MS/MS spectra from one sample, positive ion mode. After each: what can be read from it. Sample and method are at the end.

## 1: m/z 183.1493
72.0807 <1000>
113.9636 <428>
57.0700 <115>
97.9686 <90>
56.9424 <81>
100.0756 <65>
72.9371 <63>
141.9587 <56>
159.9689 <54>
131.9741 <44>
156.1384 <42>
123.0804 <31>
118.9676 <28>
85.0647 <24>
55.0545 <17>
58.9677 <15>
Ion C10H19N2O+, likely [M+H]+ of C10H18N2O; structure open. (p = 0.97). Elutes at 5.5 min.
Peak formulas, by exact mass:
- 156.1384: C9H18NO+ (loss of HCN)
- 100.0756: C5H10NO+ (loss of C5H9N)
- 72.0807: C4H10N+
- 57.0700: C4H9+

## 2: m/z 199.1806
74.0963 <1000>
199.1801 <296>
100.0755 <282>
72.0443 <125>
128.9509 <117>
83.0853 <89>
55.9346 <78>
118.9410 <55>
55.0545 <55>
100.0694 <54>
Ion C11H23N2O+, likely [M+H]+ of C11H22N2O; structure open. Likely class: Organic carbonic acids and derivatives. (p = 0.94). Elutes at 5.5 min.
Peak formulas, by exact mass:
- 199.1801: C11H23N2O+ (precursor)
- 100.0755: C5H10NO+ (loss of C6H13N)
- 83.0853: C6H11+
- 74.0963: C4H12N+
- 72.0443: C3H6NO+
- 55.0545: C4H7+
Possible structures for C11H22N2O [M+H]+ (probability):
- 3-cyclohexyl-1,1-diethylurea, CCN(CC)C(=O)NC1CCCCC1 0.20
- none of these 0.80

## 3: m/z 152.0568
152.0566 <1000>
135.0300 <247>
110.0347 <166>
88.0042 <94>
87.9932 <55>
The ion is C5H6N5O+. (p = 1.00). Elutes at 5.5 min.
Peak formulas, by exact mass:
- 152.0566: C5H6N5O+ (precursor)
- 135.0300: C5H3N4O+ (loss of NH3)
- 110.0347: C4H4N3O+ (loss of CH2N2)

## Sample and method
Source: Mus musculus
Mass spectrometer: Q Exactive
Dataset: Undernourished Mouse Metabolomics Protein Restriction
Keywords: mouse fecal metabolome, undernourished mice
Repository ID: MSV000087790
